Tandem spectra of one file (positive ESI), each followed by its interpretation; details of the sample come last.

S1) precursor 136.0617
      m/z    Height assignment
 119.0353     100.0 C5H3N4+ (NH3 lost)
 136.0614      47.9 C5H6N5+ (precursor)
  92.0243      15.6 C4H2N3+ (CH4N2 lost)
  94.0397       6.5 C4H4N3+ (CH2N2 lost)
Result: [M+H]+, C5H5N5, Nc1ncnc2[nH]cnc12, Adenine [level 2]. RT 24 s.

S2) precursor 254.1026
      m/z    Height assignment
 254.1034     100.0 C12H16NO5+ (precursor)
 122.0600      94.1 C7H8NO+
 164.0710      78.8 C9H10NO2+ (C3H6O3 lost)
 195.1121      49.6
 146.0602      32.1 C9H8NO+
 134.0602      30.9 C8H8NO+
 148.0748      29.7 C9H10NO+
 162.0560      26.6
 163.0620      23.5 C9H9NO2+•
 172.0753      21.5 C11H10NO+ (CH6O4 lost)
 182.9973      19.7
 176.0701      18.9 C10H10NO2+ (C2H6O3 lost)
 160.0762      18.4 C10H10NO+ (C2H6O4 lost)
 136.9901      18.4
 206.0814      16.4 C11H12NO3+ (CH4O2 lost)
 133.0527      15.4 C8H7NO+•
 165.0732      15.2
 188.0711      15.1 C11H10NO2+ (CH6O3 lost)
 175.0613      15.0
 155.0018      14.9
 236.0919      14.6 C12H14NO4+ (H2O lost)
 204.0661      14.5 C11H10NO3+ (CH6O2 lost)
 150.0556      13.8 C8H8NO2+
 135.0669      13.5 C8H9NO+•
 167.1175      13.4
 138.0544      13.2 C7H8NO2+
 173.0109      13.1
 127.0388      12.2 C6H7O3+
Result: The ion is C12H16NO5+. RT 31 s.
Possible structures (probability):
  O=C(CNc1ccc(O)cc1)C(O)C(O)C(O)CO as [M+H-H2O]+ (in silico): 5%
  O=Cc1ccc2n1CC1(CC(O)C(CO)O1)OC2 as [M+H]+: 5%
  other: 90%

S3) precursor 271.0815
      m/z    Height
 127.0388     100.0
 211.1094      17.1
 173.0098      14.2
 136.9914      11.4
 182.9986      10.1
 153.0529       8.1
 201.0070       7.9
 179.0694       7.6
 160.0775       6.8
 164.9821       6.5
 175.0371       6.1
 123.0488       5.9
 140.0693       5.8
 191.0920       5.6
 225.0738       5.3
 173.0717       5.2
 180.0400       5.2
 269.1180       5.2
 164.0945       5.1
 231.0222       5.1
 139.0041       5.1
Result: Unassigned. RT 35 s.

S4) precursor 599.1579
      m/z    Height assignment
 311.0756     100.0 C14H15O8+
 312.0788      18.6
 149.0211      16.5 C6H6NaO3+
 185.0431      13.4
 313.0874       9.6 C21H13O3+
 127.0394       8.9 C6H7O3+
 111.0449       4.1 C6H7O2+
Result: The ion is C24H32NaO16+. RT 45 s.

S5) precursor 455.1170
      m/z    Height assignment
 293.0630     100.0 C12H14NaO7+
 455.1164      51.6 C18H24NaO12+ (precursor)
 329.0861      15.6 C14H17O9+
 275.0533      11.3 C12H12NaO6+
 294.0672      11.2
 127.0395       8.9 C6H7O3+
 182.9964       7.2
 295.0618       5.9 C8H16NaO10+
 223.0579       5.8 C9H12NaO5+
 200.0686       5.4
 252.0861       5.3
Result: C18H24NaO12+; most likely C18H24O12 as [M+Na]+. No structure assigned. RT 66 s.
Possible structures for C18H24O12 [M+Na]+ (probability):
  Griselinoside, COC(=O)C1=COC(OC2OC(CO)C(O)C(O)C2O)C2C(C(=O)OC)CC(=O)C12: 20%
  Asperulosidic acid, CC(=O)OCC1=CC(O)C2C(C(=O)O)=COC(OC3OC(CO)C(O)C(O)C3O)C12: 8%
  other: 72%

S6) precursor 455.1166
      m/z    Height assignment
 455.1170     100.0 C18H24NaO12+ (precursor)
 293.0638      82.2 C12H14NaO7+
 294.0663      15.4
Result: C18H24NaO12+; most likely C18H24O12 as [M+Na]+. No structure assigned. RT 87 s.
Possible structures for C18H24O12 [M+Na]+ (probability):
  Griselinoside, COC(=O)C1=COC(OC2OC(CO)C(O)C(O)C2O)C2C(C(=O)OC)CC(=O)C12: 16%
  Asperulosidic acid, CC(=O)OCC1=CC(O)C2C(C(=O)O)=COC(OC3OC(CO)C(O)C(O)C3O)C12: 10%
  other: 74%

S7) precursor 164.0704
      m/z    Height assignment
 164.0707     100.0 C9H10NO2+ (precursor)
 120.0445      77.0 C7H6NO+ (C2H4O lost)
 149.0471      68.5 C8H7NO2+•
 121.0519      42.9 C7H7NO+•
 136.0764      42.9 C8H10NO+ (CO lost)
  95.0365      34.9 C5H5NO+•
 127.0263      31.6
 134.0594      28.6 C8H8NO+ (CH2O lost)
 122.0592      26.7 C7H8NO+ (C2H2O lost)
 146.0604      22.2 C9H8NO+ (H2O lost)
 135.0451      14.6
 147.0661      13.4
  84.9594      12.4
 108.0449      10.0 C6H6NO+ (C3H4O lost)
 162.0567       9.7
  93.0576       9.1 C6H7N+•
 135.0653       8.9
 117.0568       8.5 C8H7N+•
 118.0646       6.5 C8H8N+ (CH2O2 lost)
 106.0649       6.5 C7H8N+ (C2H2O2 lost)
  79.0527       6.3
 109.0655       5.5 C7H9O+ (C2HNO lost)
  91.0539       5.5 C7H7+ (C2H3NO2 lost)
  80.0504       5.1
 108.0794       4.9
  94.0622       4.4
 137.0769       4.0
 119.0476       3.6
Result: C9H10NO2+; most likely C9H9NO2 as [M+H]+. No structure assigned. RT 164 s.

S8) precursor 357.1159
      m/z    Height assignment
 357.1157     100.0 C14H22NaO9+ (precursor)
 195.0627      98.8 C8H12NaO4+
 185.0390       8.5
 213.0732       7.4 C8H14NaO5+
 176.0676       7.1
 196.0636       6.3
  97.0301       5.7
 174.0883       5.0
 201.0555       5.0 C12H9O3+
Result: C14H22NaO9+; most likely C14H22O9 as [M+Na]+. No structure assigned. RT 179 s.

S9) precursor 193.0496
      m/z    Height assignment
 165.0550     100.0 C9H9O3+ (CO lost)
 193.0493      25.4 C10H9O4+ (precursor)
 137.0600      19.1 C8H9O2+ (C2O2 lost)
 109.0644       9.2 C7H9O+ (C3O3 lost)
 166.0566       8.9
 135.0445       8.3 C8H7O2+ (C2H2O2 lost)
 107.0491       8.2 C7H7O+ (C3H2O3 lost)
  79.0543       6.0   C6H7+
  83.0126       4.9 C4H3O2+
 106.0644       4.4
 164.0491       4.3
Result: The ion is C10H9O4+. RT 199 s.

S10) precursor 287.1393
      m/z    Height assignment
 269.1286     100.0 C16H17N2O2+ (H2O lost)
 209.1074      48.4 C14H13N2+ (C2H6O3 lost)
 251.1181      35.5 C16H15N2O+ (2 H2O lost)
 208.0993      34.9 C14H12N2+•
 182.0837      23.0 C12H10N2+•
 233.1074      18.2 C16H13N2+ (3 H2O lost)
 207.0912      16.4 C14H11N2+ (C2H8O3 lost)
 270.1326      16.1
 206.0845      14.1 C14H10N2+•
 193.0771      10.8
 195.0917       9.1 C13H11N2+ (C3H8O3 lost)
 287.1380       8.1 C16H19N2O3+ (precursor)
 223.1237       7.9 C15H15N2+ (CH2O2 + H2O lost)
 210.1101       6.5
 221.1068       6.1 C15H13N2+ (CH6O3 lost)
 181.0760       5.4 C12H9N2+
 252.1212       5.3
 220.0979       5.1
 219.0904       5.0 C15H11N2+ (CH8O3 lost)
 183.0905       4.5
Result: C16H19N2O3+; most likely C16H18N2O3 as [M+H]+. No structure assigned. RT 206 s.
Possible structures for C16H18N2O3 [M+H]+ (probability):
  5-(9H-pyrido[3,4-b]indol-1-yl)pentane-1,2,5-triol, OCC(O)CCC(O)c1nccc2c1[nH]c1ccccc12 (in silico): 7%
  CC(C(O)CO)C(O)c1nccc2c1[nH]c1ccccc12 (in silico): 5%
  OCC(O)C(O)CCc1nccc2c1[nH]c1ccccc12 (in silico): 3%
  other: 85%

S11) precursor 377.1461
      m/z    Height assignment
 243.0886     100.0
 377.1455      21.9 C17H21N4O6+ (precursor)
 172.0876      17.8 C10H10N3+
 244.0913      12.5
 198.0677       7.9
 216.0784       7.3
 200.0821       6.7 C11H10N3O+
 127.0405       4.5
Result: C17H20N4O6, [M+H]+: Riboflavin or an isomer (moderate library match). Cc1cc2nc3c(=O)[nH]c(=O)nc-3n(CC(O)C(O)C(O)CO)c2cc1C. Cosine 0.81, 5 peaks. RT 210 s.

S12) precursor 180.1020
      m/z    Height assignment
 162.0909     100.0 C10H12NO+ (H2O lost)
 120.0806      50.2 C8H10N+ (C2H4O2 lost)
 138.0915      23.7 C8H12NO+ (C2H2O lost)
 112.0762      22.1 C6H10NO+ (C4H4O lost)
 134.0967      21.0 C9H12N+ (CH2O2 lost)
 144.0809      20.2 C10H10N+ (2 H2O lost)
 124.0756      12.0 C7H10NO+ (C3H4O lost)
 163.0939      11.7
 110.0602      11.6 C6H8NO+ (C4H6O lost)
 118.0648      10.5 C8H8N+ (C2H6O2 lost)
 180.1015      10.2 C10H14NO2+ (precursor)
 119.0725       9.8
  95.0486       6.8 C6H7O+ (C4H7NO lost)
  82.0643       6.7 C5H8N+ (C5H6O2 lost)
  69.0335       6.5  C4H5O+
  94.0646       5.8 C6H8N+ (C4H6O2 lost)
 117.0671       5.2
 110.0958       4.9 C7H12N+ (C3H2O2 lost)
 132.0806       4.8 C9H10N+ (CH4O2 lost)
 121.0836       4.7
  96.0806       4.6 C6H10N+ (C4H4O2 lost)
 147.0683       4.6
Result: C10H14NO2+; most likely C10H13NO2 as [M+H]+. No structure assigned. RT 212 s.

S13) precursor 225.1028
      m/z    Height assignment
 182.0842     100.0 C12H10N2+•
 225.1024      47.6 C14H13N2O+ (precursor)
 181.0753      13.9 C12H9N2+ (C2H4O lost)
 183.0880      10.9
 155.0711       5.0
Result: The ion is C14H13N2O+. RT 212 s.

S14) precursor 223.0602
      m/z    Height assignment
 205.0493     100.0 C11H9O4+ (H2O lost)
 121.0283      74.2 C7H5O2+
 135.0438      40.0 C8H7O2+ (C3H4O3 lost)
 121.0648      31.4  C8H9O+
 149.0587      22.6 C9H9O2+ (C2H2O3 lost)
 206.0519      10.6
 105.0332       8.7  C7H5O+
 103.0540       7.6   C8H7+
 107.0487       7.4  C7H7O+
 134.0370       6.7
  91.0547       6.2   C7H7+
 131.0487       4.9 C9H7O+ (C2H4O4 lost)
 106.0401       4.4
 122.0321       4.4
 122.0671       4.2
Result: C11H11O5+; most likely C11H10O5 as [M+H]+. No structure assigned. RT 224 s.

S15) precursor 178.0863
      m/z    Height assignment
 178.0854     100.0 C10H12NO2+ (precursor)
 149.0475      72.4 C8H7NO2+•
  89.0387      71.7 C7H5+ (C3H7NO2 lost)
 134.0608      56.2 C8H8NO+ (C2H4O lost)
 134.0361      49.0 C8H6O2+•
 120.0446      44.1 C7H6NO+ (C3H6O lost)
 121.0519      43.6 C7H7NO+•
 117.0324      41.3 C8H5O+ (C2H7NO lost)
 150.0909      39.6 C9H12NO+ (CO lost)
 160.0766      36.5
 127.0260      34.3
 133.0521      31.2 C8H7NO+•
 135.0639      26.4
 150.0558      21.9 C8H8NO2+ (C2H4 lost)
 162.0556      16.0 C9H8NO2+ (CH4 lost)
  79.0542      12.9 C6H7+ (C4H5NO2 lost)
  95.0353      12.8
 163.0593      12.0
 132.0510      11.7
 122.0595      11.6 C7H8NO+ (C3H4O lost)
  90.0427      11.5
 106.0431      11.1
 117.0582      11.0
 118.0385       9.8
 145.0267       9.3
 146.0595       9.1 C9H8NO+ (CH4O lost)
  84.9603       9.1
  91.0543       8.6 C7H7+ (C3H5NO2 lost)
Result: The ion is C10H12NO2+. RT 228 s.

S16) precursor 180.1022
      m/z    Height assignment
 147.0674     100.0 C9H9NO+•
 133.0513      29.6 C8H7NO+•
 162.0917      24.7 C10H12NO+ (H2O lost)
 180.1026      21.0 C10H14NO2+ (precursor)
 146.0600      17.5 C9H8NO+ (CH6O lost)
 118.0663      16.1
 148.0721       8.9
  97.9702       7.7
 134.0601       7.7 C8H8NO+ (C2H6O lost)
 115.0534       7.2 C9H7+ (CH7NO2 lost)
 109.0521       6.4
 119.0740       6.0
 150.0882       5.9
 124.0791       4.6
Result: C10H14NO2+; most likely C10H13NO2 as [M+H]+. No structure assigned. RT 264 s.

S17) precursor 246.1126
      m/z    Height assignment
 144.0810     100.0 C10H10N+
 143.0727      46.9 C10H9N+•
 172.0759      44.6 C11H10NO+ (C3H6O2 lost)
 171.0662      35.2
 154.0658      22.7 C11H8N+ (C3H8O3 lost)
 115.0538      21.1   C9H7+
 200.0718      19.3
 117.0701      16.0   C9H9+
 142.0648      13.6 C10H8N+
 133.0511      12.2 C8H7NO+•
 130.0684      11.2
 145.0850      10.5
 170.0645       9.6
 157.0524       8.2
 145.0630       7.9
 146.0587       7.8
 173.0752       7.3
 155.0601       7.0
 117.0547       6.5 C5H9O3+
 127.0546       5.4  C10H7+
Result: The ion is C14H16NO3+. RT 291 s.

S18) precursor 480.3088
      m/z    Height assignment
 184.0737     100.0 C5H15NO4P+
 104.1071      28.0 C5H14NO+
 353.1953       7.2
 369.1986       6.2
 258.1138       6.0
 319.3053       5.6
  86.0947       5.0
Result: Fragments are those of a lysophosphatidylcholine. Mass fits LPC 15:1, C23H46NO7P, as [M+H]+. RT 387 s.

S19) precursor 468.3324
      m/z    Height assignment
 188.0916     100.0 C8H14NO4+
 468.3324      32.5 C26H46NO6+ (precursor)
 170.0826      21.3
 140.0698      19.0 C7H10NO2+
 128.0704      16.2 C6H10NO2+
 158.0807      12.3 C7H12NO3+
 152.0700      12.2 C8H10NO2+
 450.3204      11.8 C26H44NO5+ (H2O lost)
 206.1016      11.4 C8H16NO5+
  95.0851       8.3  C7H11+
  97.0281       8.1 C5H5O2+
  86.0617       7.6
 143.0568       7.6
 306.2844       7.2
 189.0956       6.2
 109.1029       6.0
 171.0844       5.2
 126.0562       4.1
Result: C26H46NO6+ fits the precursor and fragments; [M+H]+ of C26H45NO6. Structure not assigned. RT 448 s.

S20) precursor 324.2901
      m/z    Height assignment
  95.0854     100.0  C7H11+
  81.0700      79.9   C6H9+
 306.2783      69.5 C20H36NO+ (H2O lost)
 109.1009      49.4  C8H13+
  67.0545      28.2   C5H7+
 307.2654      27.4
  93.0694      27.3   C7H9+
 133.1009      24.8 C10H13+
  91.0542      22.6   C7H7+
 123.1164      22.0  C9H15+
 105.0697      21.9   C8H9+
 121.1009      21.9  C9H13+
 119.0853      20.2  C9H11+
 161.1324      19.4 C12H17+
  62.0617      18.6
 107.0851      17.7  C8H11+
 135.1163      17.0 C10H15+
  79.0544      16.4   C6H7+
 147.1169      13.6 C11H15+
  83.0848      13.2  C6H11+
  69.0704      10.8   C5H9+
  98.0596      10.7 C5H8NO+
 137.1324      10.4 C10H17+
  97.1013       9.9  C7H13+
 263.2356       9.5 C18H31O+ (C2H7NO lost)
 324.2914       9.4 C20H38NO2+ (precursor)
 149.1328       9.1 C11H17+
 175.1479       9.0 C13H19+
Result: The ion is C20H38NO2+. RT 465 s.

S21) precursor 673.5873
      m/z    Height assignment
 348.2852     100.0 C20H39NNaO2+
 654.4233      19.5
 214.1440      18.8 C11H20NO3+
 184.0747      15.1
 349.2898      15.1
 197.1311      14.3
 210.1499      14.3
Result: The ion is C40H78N2NaO4+. RT 494 s.

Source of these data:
Source given for the study: food metagenome
Mass spectrometer: maXis
Preparation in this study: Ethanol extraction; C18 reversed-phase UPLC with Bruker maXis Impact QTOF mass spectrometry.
This injection: extract: ethanol; material: food; method: C18 RP-UPLC, Bruker maXis Impact QTOF
Project: ONR - Human Diet - QTOF
